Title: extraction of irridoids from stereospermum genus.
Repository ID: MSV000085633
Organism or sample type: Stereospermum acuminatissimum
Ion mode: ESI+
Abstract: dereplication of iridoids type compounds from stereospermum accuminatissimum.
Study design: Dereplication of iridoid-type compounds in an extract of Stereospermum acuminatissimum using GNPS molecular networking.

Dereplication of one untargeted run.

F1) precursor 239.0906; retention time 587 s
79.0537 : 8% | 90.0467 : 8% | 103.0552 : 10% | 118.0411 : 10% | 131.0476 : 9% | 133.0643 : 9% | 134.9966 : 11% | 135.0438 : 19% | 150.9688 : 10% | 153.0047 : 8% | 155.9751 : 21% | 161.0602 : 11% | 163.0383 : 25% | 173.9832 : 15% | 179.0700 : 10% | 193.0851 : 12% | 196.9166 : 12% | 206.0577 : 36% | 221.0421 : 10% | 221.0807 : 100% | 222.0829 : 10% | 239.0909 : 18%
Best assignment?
Ion C12H15O5+, likely [M+H]+ of C12H14O5; structure open. Estimated probability 0.95.
Peaks:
  79.0537: C6H7+
  103.0552: C8H7+
  118.0411: C8H6O+•
  133.0643: C9H9O+
  135.0438: C8H7O2+
  161.0602: C10H9O2+
  163.0383: C9H7O3+
  179.0700: C10H11O3+
  193.0851: C11H13O3+
  206.0577: C11H10O4+•
  221.0807: C12H13O4+
  239.0909: precursor
Structure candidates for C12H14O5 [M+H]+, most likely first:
  0.05 COc1cc2c(c(O)c1OC)C(=O)OC(C)C2
  0.05 COc1cc2c(c(OC)c1O)C(=O)OC(C)C2 (in silico)
  0.90 none of these

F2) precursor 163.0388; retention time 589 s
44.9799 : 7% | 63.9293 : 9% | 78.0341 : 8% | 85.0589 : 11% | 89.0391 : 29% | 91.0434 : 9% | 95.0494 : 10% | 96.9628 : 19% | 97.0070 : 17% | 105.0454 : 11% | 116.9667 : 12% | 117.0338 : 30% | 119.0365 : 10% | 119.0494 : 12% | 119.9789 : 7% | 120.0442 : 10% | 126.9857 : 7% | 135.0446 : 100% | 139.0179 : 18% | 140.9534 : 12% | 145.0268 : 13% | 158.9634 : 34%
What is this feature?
Ion formula C9H7O3+; adduct and structure open. Estimated probability 0.97.
Peaks:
  89.0391: C7H5+
  117.0338: C8H5O+
  119.0494: C8H7O+
  135.0446: C8H7O2+
Structure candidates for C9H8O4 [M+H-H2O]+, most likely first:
  0.19 Caffeic acid, O=C(O)C=Cc1ccc(O)c(O)c1
  0.81 none of these

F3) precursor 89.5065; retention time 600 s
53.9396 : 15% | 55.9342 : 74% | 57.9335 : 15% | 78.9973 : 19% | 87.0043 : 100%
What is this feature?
Unassigned.

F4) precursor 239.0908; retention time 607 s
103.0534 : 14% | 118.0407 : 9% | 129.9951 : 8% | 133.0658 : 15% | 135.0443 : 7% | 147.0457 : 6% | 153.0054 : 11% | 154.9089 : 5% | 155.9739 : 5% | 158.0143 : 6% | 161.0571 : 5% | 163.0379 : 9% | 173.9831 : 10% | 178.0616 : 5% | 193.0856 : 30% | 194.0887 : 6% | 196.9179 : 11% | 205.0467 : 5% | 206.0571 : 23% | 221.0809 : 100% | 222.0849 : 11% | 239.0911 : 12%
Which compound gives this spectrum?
Ion C12H15O5+, likely [M+H]+ of C12H14O5; structure open. Estimated probability 0.96.
Peaks:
  103.0534: C8H7+
  133.0658: C9H9O+
  135.0443: C8H7O2+
  193.0856: C11H13O3+
  206.0571: C11H10O4+•
  221.0809: C12H13O4+
  239.0911: precursor
Structure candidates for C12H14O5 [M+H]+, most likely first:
  0.05 COc1cc2c(c(O)c1OC)C(=O)OC(C)C2
  0.05 COc1cc2c(c(OC)c1O)C(=O)OC(C)C2 (in silico)
  0.90 none of these

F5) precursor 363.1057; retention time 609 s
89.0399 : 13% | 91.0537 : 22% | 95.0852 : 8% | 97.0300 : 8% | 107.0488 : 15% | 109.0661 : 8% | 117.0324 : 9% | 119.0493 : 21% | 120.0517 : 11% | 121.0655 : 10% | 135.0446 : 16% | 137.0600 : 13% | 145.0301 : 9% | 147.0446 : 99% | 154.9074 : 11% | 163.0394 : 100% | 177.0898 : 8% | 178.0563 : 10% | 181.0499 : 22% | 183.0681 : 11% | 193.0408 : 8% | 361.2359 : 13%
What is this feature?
Ion formula C18H19O8+; adduct and structure open. Estimated probability 0.93.
Peaks:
  91.0537: C7H7+
  95.0852: C7H11+
  107.0488: C7H7O+
  119.0493: C8H7O+
  121.0655: C8H9O+
  135.0446: C8H7O2+
  137.0600: C8H9O2+
  147.0446: C9H7O2+
  163.0394: C9H7O3+
  181.0499: C9H9O4+

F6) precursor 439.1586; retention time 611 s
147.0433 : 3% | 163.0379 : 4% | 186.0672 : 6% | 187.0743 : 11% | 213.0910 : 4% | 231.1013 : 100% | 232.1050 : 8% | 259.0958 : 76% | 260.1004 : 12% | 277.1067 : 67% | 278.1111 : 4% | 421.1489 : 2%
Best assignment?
Ion C21H27O10+, likely [M+H]+ of C21H26O10; structure open. Estimated probability 0.96.
Peaks:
  231.1013: C14H15O3+
  259.0958: C15H15O4+
  277.1067: C15H17O5+

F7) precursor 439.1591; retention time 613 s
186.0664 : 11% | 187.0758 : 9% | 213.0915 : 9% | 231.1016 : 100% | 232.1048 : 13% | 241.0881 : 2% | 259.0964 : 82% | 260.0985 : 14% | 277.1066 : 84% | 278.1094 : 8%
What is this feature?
Ion C21H27O10+, likely [M+H]+ of C21H26O10; structure open. Estimated probability 0.97.
Peaks:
  187.0758: C12H11O2+
  213.0915: C14H13O2+
  231.1016: C14H15O3+
  259.0964: C15H15O4+
  277.1066: C15H17O5+

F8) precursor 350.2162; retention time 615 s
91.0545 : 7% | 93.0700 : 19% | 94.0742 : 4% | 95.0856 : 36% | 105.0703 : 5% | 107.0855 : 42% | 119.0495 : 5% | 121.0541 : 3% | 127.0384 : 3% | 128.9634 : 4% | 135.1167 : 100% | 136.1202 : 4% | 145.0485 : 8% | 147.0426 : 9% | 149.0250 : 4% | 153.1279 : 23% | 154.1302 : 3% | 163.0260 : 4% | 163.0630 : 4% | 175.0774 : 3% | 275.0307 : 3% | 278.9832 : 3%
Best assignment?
Ion C16H32NO7+, likely [M+NH4]+ of C16H28O7; structure open. Class: Prenol lipids. Estimated probability 0.94.
Peaks:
  91.0545: C7H7+
  93.0700: C7H9+
  95.0856: C7H11+
  105.0703: C8H9+
  107.0855: C8H11+
  119.0495: C8H7O+
  135.1167: C10H15+
  153.1279: C10H17O+
Structure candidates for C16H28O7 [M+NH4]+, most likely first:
  0.05 CC(C)C1(OC2OC(CO)C(O)C(O)C2O)CC=C(CO)CC1
  0.05 CC(C)=CCC(O)C(C)=CCOC1OC(CO)C(O)C(O)C1O
  0.90 none of these

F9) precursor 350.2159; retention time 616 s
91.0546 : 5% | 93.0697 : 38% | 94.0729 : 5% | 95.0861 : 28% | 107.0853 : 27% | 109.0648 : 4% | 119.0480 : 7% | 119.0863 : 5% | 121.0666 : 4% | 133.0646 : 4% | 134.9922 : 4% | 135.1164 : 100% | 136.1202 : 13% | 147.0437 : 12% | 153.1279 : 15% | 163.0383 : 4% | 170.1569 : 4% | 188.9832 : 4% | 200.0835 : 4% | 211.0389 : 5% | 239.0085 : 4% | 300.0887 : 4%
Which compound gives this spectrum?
Ion C16H32NO7+, likely [M+NH4]+ of C16H28O7; structure open. Estimated probability 1.00.
Peaks:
  91.0546: C7H7+
  93.0697: C7H9+
  95.0861: C7H11+
  107.0853: C8H11+
  109.0648: C7H9O+
  119.0863: C9H11+
  135.1164: C10H15+
  147.0437: C9H7O2+
  153.1279: C10H17O+

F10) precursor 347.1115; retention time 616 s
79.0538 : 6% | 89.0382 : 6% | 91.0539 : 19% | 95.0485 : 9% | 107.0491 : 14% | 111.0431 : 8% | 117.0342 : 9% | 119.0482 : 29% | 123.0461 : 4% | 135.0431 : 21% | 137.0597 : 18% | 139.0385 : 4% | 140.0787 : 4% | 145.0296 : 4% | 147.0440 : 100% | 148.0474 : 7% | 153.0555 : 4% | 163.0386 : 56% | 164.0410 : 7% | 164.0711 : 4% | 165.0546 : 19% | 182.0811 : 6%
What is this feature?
Ion formula C18H19O7+; adduct and structure open. Estimated probability 0.99.
Peaks:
  79.0538: C6H7+
  89.0382: C7H5+
  91.0539: C7H7+
  95.0485: C6H7O+
  107.0491: C7H7O+
  111.0431: C6H7O2+
  117.0342: C8H5O+
  119.0482: C8H7O+
  135.0431: C8H7O2+
  137.0597: C8H9O2+
  147.0440: C9H7O2+
  163.0386: C9H7O3+
  165.0546: C9H9O3+

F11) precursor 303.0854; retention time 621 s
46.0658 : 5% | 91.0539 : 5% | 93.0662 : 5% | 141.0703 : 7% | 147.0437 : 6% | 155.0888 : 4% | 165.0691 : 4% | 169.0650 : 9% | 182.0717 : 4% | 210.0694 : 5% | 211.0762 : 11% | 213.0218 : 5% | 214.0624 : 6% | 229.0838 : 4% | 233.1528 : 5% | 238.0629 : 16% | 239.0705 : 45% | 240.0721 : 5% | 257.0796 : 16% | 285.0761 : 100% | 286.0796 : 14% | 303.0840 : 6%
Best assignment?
Ion formula C16H15O6+; adduct and structure open. Estimated probability 1.00.
Peaks:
  91.0539: C7H7+
  141.0703: C11H9+
  147.0437: C9H7O2+
  165.0691: C13H9+
  169.0650: C12H9O+
  211.0762: C14H11O2+
  238.0629: C15H10O3+•
  239.0705: C15H11O3+
  285.0761: C16H13O5+
  303.0840: precursor

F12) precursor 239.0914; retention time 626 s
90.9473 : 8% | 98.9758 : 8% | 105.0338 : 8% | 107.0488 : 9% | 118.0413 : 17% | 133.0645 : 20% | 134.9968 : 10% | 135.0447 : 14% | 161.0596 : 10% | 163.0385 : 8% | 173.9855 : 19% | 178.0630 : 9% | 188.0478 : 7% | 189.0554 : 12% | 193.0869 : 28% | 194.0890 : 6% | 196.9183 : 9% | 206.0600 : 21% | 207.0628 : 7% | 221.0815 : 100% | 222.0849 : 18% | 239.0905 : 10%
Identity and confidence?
Ion C12H15O5+, likely [M+H]+ of C12H14O5; structure open. Estimated probability 0.95.
Peaks:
  105.0338: C7H5O+
  107.0488: C7H7O+
  118.0413: C8H6O+•
  133.0645: C9H9O+
  135.0447: C8H7O2+
  161.0596: C10H9O2+
  163.0385: C9H7O3+
  189.0554: C11H9O3+
  193.0869: C11H13O3+
  221.0815: C12H13O4+
  239.0905: precursor
Structure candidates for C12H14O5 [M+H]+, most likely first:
  0.05 COc1cc2c(c(O)c1OC)C(=O)OC(C)C2
  0.05 COc1cc2c(c(OC)c1O)C(=O)OC(C)C2 (in silico)
  0.90 none of these
